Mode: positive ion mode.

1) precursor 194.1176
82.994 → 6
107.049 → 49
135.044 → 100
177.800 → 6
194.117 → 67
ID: The ion is C11H16NO2+. Confidence 1.00. Observed at 8.5 min.
Fragment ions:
  m/z 194.117 precursor
  m/z 135.044 C8H7O2+
  m/z 107.049 C7H7O+

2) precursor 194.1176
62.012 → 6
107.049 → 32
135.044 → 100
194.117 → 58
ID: The ion is C11H16NO2+. Confidence 0.99. Observed at 7.7 min.
Fragment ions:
  m/z 194.117 precursor
  m/z 135.044 C8H7O2+
  m/z 107.049 C7H7O+

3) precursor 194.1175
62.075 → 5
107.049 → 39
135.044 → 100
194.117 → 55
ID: The ion is C11H16NO2+. Confidence 0.99. Observed at 7.9 min.
Fragment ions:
  m/z 194.117 precursor
  m/z 135.044 C8H7O2+
  m/z 107.049 C7H7O+

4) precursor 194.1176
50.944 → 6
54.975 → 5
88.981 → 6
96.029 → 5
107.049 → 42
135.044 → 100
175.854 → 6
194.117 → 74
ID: The ion is C11H16NO2+. Confidence 0.99. Observed at 8.6 min.
Fragment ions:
  m/z 194.117 precursor
  m/z 135.044 C8H7O2+
  m/z 107.049 C7H7O+

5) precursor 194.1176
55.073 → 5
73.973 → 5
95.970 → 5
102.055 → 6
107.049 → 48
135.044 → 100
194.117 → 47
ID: The ion is C11H16NO2+. Confidence 0.99. Observed at 8.8 min.
Fragment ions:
  m/z 194.117 precursor
  m/z 135.044 C8H7O2+
  m/z 107.049 C7H7O+
  m/z 102.055 C4H8NO2+

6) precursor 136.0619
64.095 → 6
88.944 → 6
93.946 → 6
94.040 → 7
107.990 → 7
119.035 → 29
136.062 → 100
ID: The ion is C5H6N5+. Class: Imidazopyrimidines. Confidence 1.00. Observed at 8.7 min.
Fragment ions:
  m/z 136.062 precursor
  m/z 119.035 C5H3N4+
  m/z 94.040 C4H4N3+

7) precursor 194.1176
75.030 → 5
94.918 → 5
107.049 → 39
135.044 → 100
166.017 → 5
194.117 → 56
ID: The ion is C11H16NO2+. Confidence 1.00. Observed at 8.3 min.
Fragment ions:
  m/z 194.117 precursor
  m/z 135.044 C8H7O2+
  m/z 107.049 C7H7O+

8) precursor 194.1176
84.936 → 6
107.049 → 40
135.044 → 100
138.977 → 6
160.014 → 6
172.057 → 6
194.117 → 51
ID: The ion is C11H16NO2+. Confidence 0.99. Observed at 7.6 min.
Fragment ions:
  m/z 194.117 precursor
  m/z 135.044 C8H7O2+
  m/z 107.049 C7H7O+

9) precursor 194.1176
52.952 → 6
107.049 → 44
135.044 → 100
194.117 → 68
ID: The ion is C11H16NO2+. Confidence 0.99. Observed at 8.8 min.
Fragment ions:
  m/z 194.117 precursor
  m/z 135.044 C8H7O2+
  m/z 107.049 C7H7O+

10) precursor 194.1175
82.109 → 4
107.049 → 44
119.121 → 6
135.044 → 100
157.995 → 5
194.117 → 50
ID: The ion is C11H16NO2+. Confidence 1.00. Observed at 9.4 min.
Fragment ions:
  m/z 194.117 precursor
  m/z 135.044 C8H7O2+
  m/z 107.049 C7H7O+

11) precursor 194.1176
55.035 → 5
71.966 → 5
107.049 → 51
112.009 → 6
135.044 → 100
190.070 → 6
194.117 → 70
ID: The ion is C11H16NO2+. Confidence 0.99. Observed at 8.4 min.
Fragment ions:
  m/z 194.117 precursor
  m/z 135.044 C8H7O2+
  m/z 107.049 C7H7O+

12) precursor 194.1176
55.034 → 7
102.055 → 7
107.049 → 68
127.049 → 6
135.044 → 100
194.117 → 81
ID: The ion is C11H16NO2+. Confidence 1.00. Observed at 9.1 min.
Fragment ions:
  m/z 194.117 precursor
  m/z 135.044 C8H7O2+
  m/z 107.049 C7H7O+
  m/z 102.055 C4H8NO2+

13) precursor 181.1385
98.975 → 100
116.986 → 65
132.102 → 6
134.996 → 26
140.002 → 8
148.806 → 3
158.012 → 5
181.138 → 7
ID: Unassigned. Observed at 8.4 min.

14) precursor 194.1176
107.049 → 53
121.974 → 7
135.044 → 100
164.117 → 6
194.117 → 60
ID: The ion is C11H16NO2+. Confidence 1.00. Observed at 9.2 min.
Fragment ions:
  m/z 194.117 precursor
  m/z 135.044 C8H7O2+
  m/z 107.049 C7H7O+

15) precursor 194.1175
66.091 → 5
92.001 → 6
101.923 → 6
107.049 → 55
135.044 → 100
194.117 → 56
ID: The ion is C11H16NO2+. Confidence 1.00. Observed at 9.3 min.
Fragment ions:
  m/z 194.117 precursor
  m/z 135.044 C8H7O2+
  m/z 107.049 C7H7O+

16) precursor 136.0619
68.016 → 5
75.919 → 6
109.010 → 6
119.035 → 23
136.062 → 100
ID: The ion is C5H6N5+. Confidence 1.00. Observed at 7.7 min.
Fragment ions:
  m/z 136.062 precursor
  m/z 119.035 C5H3N4+

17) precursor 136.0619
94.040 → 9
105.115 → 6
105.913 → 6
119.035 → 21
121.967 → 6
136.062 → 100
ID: The ion is C5H6N5+. Class: Imidazopyrimidines. Confidence 1.00. Observed at 9.0 min.
Fragment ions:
  m/z 136.062 precursor
  m/z 119.035 C5H3N4+
  m/z 94.040 C4H4N3+

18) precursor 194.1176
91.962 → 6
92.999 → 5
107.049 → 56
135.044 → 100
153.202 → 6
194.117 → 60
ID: The ion is C11H16NO2+. Confidence 1.00. Observed at 8.1 min.
Fragment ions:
  m/z 194.117 precursor
  m/z 135.044 C8H7O2+
  m/z 107.049 C7H7O+

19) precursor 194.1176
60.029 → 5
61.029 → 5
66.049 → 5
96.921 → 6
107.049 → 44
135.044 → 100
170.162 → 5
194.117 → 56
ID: The ion is C11H16NO2+. Confidence 0.99. Observed at 9.0 min.
Fragment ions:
  m/z 194.117 precursor
  m/z 135.044 C8H7O2+
  m/z 107.049 C7H7O+
  m/z 61.029 C2H5O2+

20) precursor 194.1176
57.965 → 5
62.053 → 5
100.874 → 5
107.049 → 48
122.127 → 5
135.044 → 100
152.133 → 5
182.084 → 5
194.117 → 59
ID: The ion is C11H16NO2+. Confidence 0.99. Observed at 8.9 min.
Fragment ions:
  m/z 194.117 precursor
  m/z 135.044 C8H7O2+
  m/z 107.049 C7H7O+

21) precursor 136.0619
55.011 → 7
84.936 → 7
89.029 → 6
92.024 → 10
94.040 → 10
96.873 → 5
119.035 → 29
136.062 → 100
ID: The ion is C5H6N5+. Confidence 1.00. Observed at 9.1 min.
Fragment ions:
  m/z 136.062 precursor
  m/z 119.035 C5H3N4+
  m/z 94.040 C4H4N3+
  m/z 92.024 C4H2N3+

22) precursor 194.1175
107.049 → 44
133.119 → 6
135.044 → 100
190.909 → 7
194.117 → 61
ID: The ion is C11H16NO2+. Confidence 0.99. Observed at 7.5 min.
Fragment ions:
  m/z 194.117 precursor
  m/z 135.044 C8H7O2+
  m/z 107.049 C7H7O+

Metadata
Mass spectrometer: Thermo Fusion
Sample: material: metabolite standards; method: positive ion mode; run type: standard
Project: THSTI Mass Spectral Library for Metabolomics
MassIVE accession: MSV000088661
